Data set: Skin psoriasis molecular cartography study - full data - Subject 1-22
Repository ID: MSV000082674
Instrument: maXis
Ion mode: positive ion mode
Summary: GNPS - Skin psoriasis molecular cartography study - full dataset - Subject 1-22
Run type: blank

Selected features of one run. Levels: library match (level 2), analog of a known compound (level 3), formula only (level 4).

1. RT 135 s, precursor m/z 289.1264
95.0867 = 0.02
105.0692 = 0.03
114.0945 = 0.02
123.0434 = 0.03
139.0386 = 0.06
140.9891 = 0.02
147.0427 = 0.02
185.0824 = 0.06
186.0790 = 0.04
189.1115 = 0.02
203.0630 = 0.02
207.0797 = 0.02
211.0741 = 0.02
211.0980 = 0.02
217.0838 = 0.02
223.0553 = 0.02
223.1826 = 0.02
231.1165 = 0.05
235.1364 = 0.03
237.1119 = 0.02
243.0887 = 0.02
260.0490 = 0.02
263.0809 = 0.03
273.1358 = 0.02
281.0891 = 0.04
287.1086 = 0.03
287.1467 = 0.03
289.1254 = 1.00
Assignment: Not annotated.

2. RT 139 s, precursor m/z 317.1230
102.0922 = 0.12
105.0331 = 0.10 <C7H5O+>
149.0600 = 0.13 <C9H9O2+>
150.0594 = 0.08
152.0439 = 0.08
167.0709 = 0.29 <C9H11O3+>
170.0539 = 0.06
178.0627 = 0.20 <C10H10O3+•>
179.0320 = 0.10
181.0834 = 0.09
182.0584 = 0.30 <C9H10O4+•>
184.0700 = 0.08
185.0819 = 0.14 <C9H13O4+>
194.0578 = 0.42 <C10H10O4+•>
197.0803 = 0.52 <C10H13O4+>
198.0874 = 0.07
208.0725 = 0.09 <C11H12O4+•>
209.0810 = 0.84 <C11H13O4+>
219.1013 = 0.08 <C13H15O3+ loss of CH6O5>
223.0975 = 0.07 <C12H15O4+ loss of C2H6O4>
227.0927 = 0.36 <C11H15O5+ loss of C3H6O3>
228.0925 = 0.07
235.0965 = 0.08 <C13H15O4+ loss of CH6O4>
263.0895 = 0.24 <C14H15O5+ loss of 3 H2O>
281.1002 = 0.59 <C14H17O6+ loss of 2 H2O>
282.1062 = 0.17
299.1152 = 0.20
317.1211 = 1.00 <precursor>
Assignment: Composition C14H21O8+; not identified further.

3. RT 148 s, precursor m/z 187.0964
79.0547 = 0.02 <C6H7+>
81.0709 = 0.02
93.0706 = 0.02
95.0848 = 0.22 <C7H11+ loss of C2H4O4>
96.0870 = 0.04
101.0235 = 0.05 <C4H5O3+ loss of C5H10O>
105.0690 = 0.05 <C8H9+ loss of CH6O4>
106.0721 = 0.03
109.0640 = 0.04 <C7H9O+ loss of C2H6O3>
111.0799 = 0.03 <C7H11O+ loss of C2H4O3>
123.0812 = 0.56 <C8H11O+ loss of CH2O2 + H2O>
124.0840 = 0.07
125.0930 = 0.04
127.0744 = 0.02
127.1089 = 0.02
133.0627 = 0.02
141.0929 = 0.24
142.0952 = 0.03
151.0766 = 0.23
151.1134 = 0.02
153.0911 = 0.03
155.1090 = 0.02
159.1016 = 0.03 <C8H15O3+ loss of CO>
169.0499 = 0.02
169.0851 = 0.39 <C9H13O3+ loss of H2O>
169.1232 = 0.02
171.1013 = 0.09
187.0964 = 1.00 <precursor>
Assignment: C9H15O4+; most likely C9H14O4 as [M+H]+. No structure assigned.
Possible structures for C9H14O4 [M+H]+ (probability): 6% 3-(7-oxooxepan-2-yl)propanoic acid, O=C(O)CCC1CCCCC(=O)O1; 94% not listed

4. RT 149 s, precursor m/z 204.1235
95.0841 = 0.05
105.0671 = 0.02
109.0647 = 0.04
111.0752 = 0.02
119.0708 = 0.03
122.0982 = 0.02
123.0795 = 0.15 <C8H11O+ loss of CH7NO3>
124.0796 = 0.03
132.0106 = 0.02
141.0919 = 0.05 <C8H13O2+ loss of CH5NO2>
151.0776 = 0.04
159.0967 = 0.04
167.0356 = 0.02
167.1167 = 0.02
169.0866 = 0.28 <C9H13O3+ loss of H2O + NH3>
171.1024 = 0.02
187.0966 = 1.00 <C9H15O4+ loss of NH3>
188.1030 = 0.04
Assignment: C9H18NO4+; most likely C9H14O4 as [M+NH4]+. No structure assigned.
Possible structures for C9H14O4 [M+NH4]+ (probability): 12% 5-(2-Methylpropyl)tetrahydro-2-oxo-3-furancarboxylic acid, CC(C)CC1CC(C(=O)O)C(=O)O1; 5% 5-Butyltetrahydro-2-oxo-3-furancarboxylic acid, CCCCC1CC(C(=O)O)C(=O)O1; 3% 3-(Carboxymethyl)-2,2-dimethylcyclobutanecarboxylic acid, CC1(C)C(CC(=O)O)CC1C(=O)O; 3% 4-butyl-5-oxooxolane-2-carboxylic acid, CCCCC1CC(C(=O)O)OC1=O; 77% not listed

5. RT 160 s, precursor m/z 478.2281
97.0279 = 0.19 <C5H5O2+>
107.0485 = 0.47 <C7H7O+>
115.0395 = 0.83 <C5H7O3+>
131.0494 = 0.09 <C9H7O+>
133.0503 = 1.00 <C5H9O4+>
145.0485 = 0.12 <C6H9O4+>
149.0600 = 0.32 <C9H9O2+>
149.0961 = 0.39 <C10H13O+>
150.0757 = 0.29 <C5H12NO4+>
173.0583 = 0.09 <C11H9O2+>
173.0946 = 0.14 <C12H13O+>
191.1058 = 0.26 <C12H15O2+>
203.0702 = 0.12 <C12H11O3+>
209.1180 = 0.35 <C12H17O3+>
210.1199 = 0.09
215.1077 = 0.09 <C14H15O2+>
233.0804 = 0.11 <C13H13O4+>
233.1153 = 0.27 <C14H17O3+>
245.1196 = 0.21 <C18H15N+•>
257.1177 = 0.11 <C16H17O3+>
259.0856 = 0.30 <C14H13NO4+•>
263.1280 = 0.18
275.1278 = 0.16
295.1024 = 0.48 <C11H19O9+>
299.1457 = 0.10
329.1575 = 0.32 <C16H25O7+>
346.1860 = 0.09 <C16H28NO7+>
478.2272 = 0.25 <precursor>
Assignment: Composition C21H36NO11+; not identified further. Likely class: Fatty Acyls.

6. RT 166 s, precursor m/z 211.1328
85.0665 = 0.07
99.0425 = 0.25
99.0775 = 0.04
101.0608 = 0.08 <C5H9O2+>
105.0340 = 0.11 <C7H5O+>
105.0725 = 0.06
113.0577 = 0.23
117.0889 = 0.12
119.0475 = 0.05
119.0844 = 0.07 <C9H11+ loss of C3H8O3>
129.0634 = 0.05
133.1005 = 0.18 <C10H13+ loss of C2H6O3>
135.0947 = 0.04
147.1151 = 0.08
149.0599 = 0.49 <C9H9O2+ loss of C3H10O>
149.0925 = 0.06
153.0911 = 0.07 <C9H13O2+ loss of C3H6O>
153.1254 = 0.05
167.0722 = 0.13
168.0513 = 0.04
169.0800 = 0.04
175.1121 = 0.29 <C12H15O+ loss of 2 H2O>
175.1481 = 0.09
193.0861 = 0.05
193.1230 = 0.62 <C12H17O2+ loss of H2O>
194.1217 = 0.05
195.1155 = 0.06
211.1342 = 1.00 <precursor>
Assignment: Composition C12H19O3+; not identified further.

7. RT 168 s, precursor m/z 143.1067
83.0865 = 0.05 <C6H11+ loss of C2H4O2>
97.1010 = 0.36 <C7H13+ loss of CH2O2>
107.0859 = 0.07 <C8H11+ loss of 2 H2O>
125.0960 = 1.00 <C8H13O+ loss of H2O>
126.1001 = 0.06
143.1063 = 0.57 <precursor>
Assignment: Composition C8H15O2+; not identified further. May be an in-source fragment.

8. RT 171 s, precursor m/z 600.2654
187.0754 = 0.03 <C12H11O2+>
219.1024 = 0.02 <C13H15O3+>
249.1125 = 1.00 <C14H17O4+>
250.1156 = 0.15
251.1249 = 0.06
267.1235 = 0.36 <C14H19O5+>
268.1248 = 0.05
Assignment: [M+NH4]+ of Lyoniresinol 9'-glucoside (C28H38O13); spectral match. COc1cc(C2c3c(cc(OC)c(O)c3OC)CC(CO)C2COC2OC(CO)C(O)C(O)C2O)cc(OC)c1O Ambiguous: COc1cc(C2c3c(cc(OC)c(O)c3OC)CC(COC3OC(CO)C(O)C(O)C3O)C2CO)cc(OC)c1O fits too. (Lignan glycosides)

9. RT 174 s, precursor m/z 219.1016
95.0856 = 0.02 <C7H11+>
97.0637 = 0.02 <C6H9O+>
113.0577 = 0.03
113.0738 = 0.02
117.0776 = 0.02
119.0901 = 0.03
126.1017 = 0.02
129.0676 = 0.02
131.0675 = 0.02
131.0868 = 0.04
137.0940 = 0.03
141.0700 = 0.02 <C11H9+ loss of C2H6O3>
157.0660 = 0.04
158.0728 = 0.02 <C11H10O+•>
159.0785 = 0.06
160.0605 = 0.02
161.0619 = 0.02
169.0643 = 0.03 <C12H9O+ loss of CH6O2>
171.0806 = 0.02 <C12H11O+ loss of CH4O2>
173.0589 = 0.06 <C11H9O2+ loss of C2H6O>
174.0680 = 0.10 <C11H10O2+•>
175.0760 = 0.06 <C11H11O2+ loss of C2H4O>
183.1163 = 0.02
186.0655 = 0.03
189.0896 = 0.21 <C12H13O2+ loss of CH2O>
191.1078 = 0.04 <C12H15O2+ loss of CO>
201.0925 = 0.15
219.1020 = 1.00 <precursor>
Assignment: Composition C13H15O3+; not identified further.

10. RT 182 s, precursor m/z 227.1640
93.0690 = 0.06 <C7H9+>
95.0826 = 0.04
97.0669 = 0.03
97.1001 = 0.03
99.0433 = 0.08 <C5H7O2+>
107.0824 = 0.04
109.0662 = 0.04
109.1013 = 0.35 <C8H13+>
110.1071 = 0.04
121.0997 = 0.08
123.0805 = 0.12 <C8H11O+>
125.0970 = 0.08 <C8H13O+>
127.0736 = 0.08
127.1118 = 0.62 <C8H15O+>
133.1029 = 0.05
149.0613 = 0.03
150.1331 = 0.04
151.1118 = 0.17 <C10H15O+ loss of C3H8O2>
152.1137 = 0.08
167.1433 = 0.11 <C11H19O+ loss of C2H4O2>
169.1227 = 0.08 <C10H17O2+ loss of C3H6O>
173.1335 = 0.09 <C13H17+ loss of 3 H2O>
191.1425 = 0.24 <C13H19O+ loss of 2 H2O>
192.1476 = 0.03
209.1536 = 1.00 <C13H21O2+ loss of H2O>
210.1585 = 0.18
211.1354 = 0.03
227.1634 = 0.67 <precursor>
Assignment: Composition C13H23O3+; not identified further.

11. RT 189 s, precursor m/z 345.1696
103.0533 = 0.05 <C8H7+>
131.0509 = 0.03
133.0651 = 0.17 <C9H9O+>
135.0820 = 0.05
137.0595 = 1.00 <C8H9O2+>
138.0634 = 0.12
151.0748 = 0.06 <C9H11O2+>
163.0758 = 0.51 <C10H11O2+>
163.1123 = 0.03
164.0762 = 0.07
171.0801 = 0.04
181.0497 = 0.26 <C9H9O4+>
181.1197 = 0.04
183.1025 = 0.03
189.0895 = 0.04
193.0485 = 0.03
224.1415 = 0.03
263.1066 = 0.04 <C18H15O2+ loss of C2H10O3>
291.1303 = 0.03
291.1604 = 0.04 <C17H23O4+ loss of C3H2O>
293.1743 = 0.07
295.1323 = 0.17 <C19H19O3+ loss of CH6O2>
296.1381 = 0.04
309.1724 = 0.05
309.1984 = 0.04
311.1845 = 0.10
327.1594 = 0.24 <C20H23O4+ loss of H2O>
328.1583 = 0.05
Assignment: Composition C20H25O5+; not identified further. Likely class: Dibenzylbutane lignans.

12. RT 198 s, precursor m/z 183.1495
100.0757 = 0.07 <C5H10NO+ loss of C5H9N>
119.0840 = 0.02
123.0815 = 0.02
156.1382 = 1.00 <C9H18NO+ loss of HCN>
157.1406 = 0.10
165.0914 = 0.05
167.1071 = 0.05
183.1489 = 0.91 <precursor>
Assignment: C10H19N2O+; most likely C10H18N2O as [M+H]+. No structure assigned.

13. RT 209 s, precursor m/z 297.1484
99.0784 = 0.10
153.0915 = 0.04 <C9H13O2+>
165.0726 = 0.04
194.0712 = 0.05
195.0771 = 0.04
197.0630 = 0.05
199.0733 = 0.15
209.0934 = 0.06
211.0759 = 0.23 <C14H11O2+ loss of C5H10O>
213.0915 = 0.06 <C14H13O2+ loss of C5H8O>
218.0711 = 0.05
219.0768 = 0.06
220.0839 = 0.06
223.0745 = 0.25 <C15H11O2+ loss of C4H10O>
224.0812 = 0.06
225.0920 = 0.06 <C15H13O2+ loss of C4H8O>
231.0800 = 0.04 <C17H11O+ loss of C2H10O2>
235.0785 = 0.07
237.0909 = 0.62 <C16H13O2+ loss of C3H8O>
238.0976 = 0.09 <C16H14O2+•>
261.1373 = 0.04
264.1172 = 0.05
279.1363 = 0.55 <C19H19O2+ loss of H2O>
279.2012 = 0.06
280.1378 = 0.10
281.1418 = 0.04
295.1893 = 0.04
297.1471 = 1.00 <precursor>
Assignment: C19H21O3+; most likely C19H20O3 as [M+H]+. No structure assigned.

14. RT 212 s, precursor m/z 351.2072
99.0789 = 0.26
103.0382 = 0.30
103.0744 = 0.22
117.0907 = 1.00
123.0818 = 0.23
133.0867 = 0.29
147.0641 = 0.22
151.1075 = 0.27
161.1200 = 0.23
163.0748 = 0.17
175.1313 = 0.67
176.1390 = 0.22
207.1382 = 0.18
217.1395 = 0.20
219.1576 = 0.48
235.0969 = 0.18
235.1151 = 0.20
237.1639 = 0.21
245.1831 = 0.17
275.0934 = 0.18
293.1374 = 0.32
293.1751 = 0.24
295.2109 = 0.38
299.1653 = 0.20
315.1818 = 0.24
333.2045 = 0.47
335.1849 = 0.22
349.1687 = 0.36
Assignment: Not annotated.

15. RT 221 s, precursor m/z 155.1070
83.0457 = 0.01
85.0287 = 0.05 <C4H5O2+ loss of C5H10>
85.0650 = 0.01
91.0541 = 0.02 <C7H7+ loss of C2H8O2>
93.0692 = 0.05 <C7H9+ loss of C2H6O2>
95.0481 = 0.02 <C6H7O+ loss of C3H8O>
95.0853 = 0.33 <C7H11+ loss of C2H4O2>
96.0900 = 0.02
97.0658 = 0.01
99.0448 = 0.03 <C5H7O2+ loss of C4H8>
99.0801 = 0.04 <C6H11O+ loss of C3H4O>
101.0597 = 0.02 <C5H9O2+ loss of C4H6>
107.0870 = 0.01
109.1004 = 0.17 <C8H13+ loss of CH2O2>
110.1033 = 0.03
111.0776 = 0.01
113.0604 = 0.04 <C6H9O2+ loss of C3H6>
114.0679 = 0.01
119.0856 = 0.11 <C9H11+ loss of 2 H2O>
120.0887 = 0.01
127.0755 = 0.01
127.1110 = 0.04 <C8H15O+ loss of CO>
137.0963 = 0.21 <C9H13O+ loss of H2O>
138.1002 = 0.02
155.1064 = 1.00 <precursor>
Assignment: C9H15O2+; most likely C9H14O2 as [M+H]+. No structure assigned.
Possible structures for C9H14O2 [M+H]+ (probability): 14% 5-pent-1-enyloxolan-2-one, CCCC=CC1CCC(=O)O1; 4% 5-(3-methylbut-1-enyl)oxolan-2-one, CC(C)C=CC1CCC(=O)O1; 82% not listed

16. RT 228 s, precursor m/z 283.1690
107.0489 = 1.00 <C7H7O+>
108.0523 = 0.07
133.0649 = 0.07 <C9H9O+>
147.0804 = 0.05 <C10H11O+>
189.1273 = 0.27 <C13H17O+ loss of C6H6O>
267.1957 = 0.03
283.1688 = 0.55 <precursor>
Assignment: Composition C19H23O2+; not identified further.
Possible structures for C19H24O3 [M+H-H2O]+ (probability): 10% Centrolobol, Oc1ccc(CCCCC(O)CCc2ccc(O)cc2)cc1; 90% not listed

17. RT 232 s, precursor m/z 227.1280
93.0708 = 0.03 <C7H9+>
95.0546 = 0.01
95.0836 = 0.02
107.0867 = 0.03 <C8H11+>
109.1025 = 0.02
121.1019 = 0.02 <C9H13+>
123.0433 = 0.01 <C7H7O2+>
123.1193 = 0.01
135.1173 = 0.11 <C10H15+ loss of C2H4O4>
139.1116 = 0.01 <C9H15O+ loss of C3H4O3>
140.0476 = 0.13 <C7H8O3+•>
145.1015 = 0.05 <C11H13+ loss of CH6O4>
151.0709 = 0.02
155.0695 = 0.09 <C8H11O3+ loss of C4H8O>
163.1111 = 0.19 <C11H15O+ loss of CH2O2 + H2O>
164.1168 = 0.04
167.1463 = 0.01
169.0836 = 0.02
173.0788 = 0.01
181.0550 = 0.02
181.1213 = 0.05 <C11H17O2+ loss of CH2O2>
182.1265 = 0.02
191.1082 = 0.01
191.1470 = 0.01
209.1159 = 0.06 <C12H17O3+ loss of H2O>
209.1558 = 0.04
211.0958 = 0.01 <C11H15O4+ loss of CH4>
227.1281 = 1.00 <precursor>
Assignment: Composition C12H19O4+; not identified further.

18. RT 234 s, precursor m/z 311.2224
107.0843 = 0.26 <C8H11+>
119.0861 = 0.09 <C9H11+>
123.0801 = 0.10 <C8H11O+>
125.0996 = 0.10
127.0757 = 0.11 <C7H11O2+>
127.1127 = 0.12 <C8H15O+>
151.1103 = 0.09
155.1068 = 0.33 <C9H15O2+>
161.1297 = 0.10
175.1468 = 0.13 <C13H19+>
189.1271 = 0.09
193.1574 = 0.36 <C13H21O+>
209.1183 = 0.12 <C12H17O3+>
209.1515 = 0.10
211.1693 = 1.00 <C13H23O2+>
212.1733 = 0.14
217.1632 = 0.09
219.1400 = 0.10
257.1879 = 0.15 <C18H25O+ loss of 3 H2O>
275.2006 = 0.45 <C18H27O2+ loss of 2 H2O>
276.2034 = 0.16
291.2117 = 0.13
292.2147 = 0.09
293.2118 = 0.89 <C18H29O3+ loss of H2O>
294.2191 = 0.15 <C18H30O3+•>
295.1927 = 0.27
309.2243 = 0.30
311.2235 = 0.56 <precursor>
Assignment: Composition C18H31O4+; not identified further.

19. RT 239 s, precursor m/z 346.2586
107.0843 = 0.04
123.0804 = 0.04
125.0950 = 0.07 <C8H13O+>
127.0768 = 0.03
127.1103 = 0.08
135.0831 = 0.03
155.1066 = 0.03
169.1236 = 0.04
175.1487 = 0.05 <C13H19+>
189.1274 = 0.04 <C13H17O+>
193.1599 = 0.09
201.1246 = 0.03
207.1399 = 0.06
211.1695 = 0.27 <C13H23O2+>
212.1753 = 0.02
217.1586 = 0.03
227.1639 = 0.02
275.2014 = 0.17 <C18H27O2+ loss of H9NO3>
293.2112 = 0.32 <C18H29O3+ loss of 2 H2O + NH3>
294.2198 = 0.03
309.2020 = 0.03
310.2062 = 0.03
311.2220 = 1.00 <C18H31O4+ loss of H2O + NH3>
311.2837 = 0.03
312.2248 = 0.19
327.1822 = 0.03
344.2201 = 0.06
346.2619 = 0.08 <precursor>
Assignment: C18H36NO5+; most likely C18H32O5 as [M+NH4]+. No structure assigned.

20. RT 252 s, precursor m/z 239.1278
105.0332 = 0.27 <C7H5O+>
106.0357 = 0.03
163.0754 = 1.00 <C10H11O2+ loss of C3H8O2>
164.0784 = 0.10
239.1263 = 0.02 <precursor>
Assignment: C13H19O4+; most likely C13H18O4 as [M+H]+. No structure assigned. Likely class: Benzene and substituted derivatives.
Possible structures for C13H18O4 [M+H]+ (probability): 30% 1-(2-hydroxypropoxy)propan-2-yl benzoate, CC(O)COCC(C)OC(=O)c1ccccc1; 12% 3-(3-hydroxypropoxy)propyl benzoate, O=C(OCCCOCCCO)c1ccccc1; 6% 2-(2-hydroxypropoxy)propyl benzoate, CC(O)COC(C)COC(=O)c1ccccc1; 6% 1-(1-hydroxypropan-2-yloxy)propan-2-yl benzoate, CC(CO)OCC(C)OC(=O)c1ccccc1; 3% 2-(1-hydroxypropan-2-yloxy)propyl benzoate, CC(CO)OC(C)COC(=O)c1ccccc1; 43% not listed

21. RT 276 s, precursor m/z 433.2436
97.0999 = 0.03
107.0874 = 0.02
125.0967 = 0.14 <C8H13O+>
126.0976 = 0.02
143.1071 = 0.03
153.0904 = 0.02
171.1014 = 0.14 <C9H15O3+>
189.1125 = 0.29 <C9H17O4+>
227.1276 = 0.89 <C12H19O4+>
228.1309 = 0.16
245.1383 = 0.61 <C12H21O5+>
246.1430 = 0.08
397.2238 = 0.24 <C21H33O7+ loss of 2 H2O>
398.2258 = 0.07
415.2325 = 1.00 <C21H35O8+ loss of H2O>
416.2362 = 0.24
417.2357 = 0.03
Assignment: Tentative composition C21H37O9+.

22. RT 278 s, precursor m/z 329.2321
97.0626 = 0.05
97.1001 = 0.04 <C7H13+>
99.0791 = 0.10
109.1020 = 0.07 <C8H13+>
125.0921 = 0.06
139.1128 = 0.11 <C9H15O+>
151.1122 = 0.05 <C10H15O+>
155.1077 = 0.05 <C9H15O2+>
157.1216 = 0.58 <C9H17O2+>
163.1110 = 0.06 <C11H15O+>
167.1071 = 0.05 <C10H15O2+>
173.1181 = 0.23 <C9H17O3+>
175.1110 = 0.09 <C12H15O+>
181.1239 = 0.04
189.1117 = 0.19 <C9H17O4+>
193.1227 = 0.15
195.1391 = 0.12 <C12H19O2+>
211.1328 = 0.27 <C12H19O3+>
212.1356 = 0.05
223.1311 = 0.06
275.2001 = 0.14 <C18H27O2+ loss of 3 H2O>
293.2111 = 1.00 <C18H29O3+ loss of 2 H2O>
294.2149 = 0.25
295.1867 = 0.05
295.2325 = 0.06
311.2238 = 0.58 <C18H31O4+ loss of H2O>
312.2253 = 0.07
313.2274 = 0.05
Assignment: C18H33O5+; most likely C18H32O5 as [M+H]+. No structure assigned.
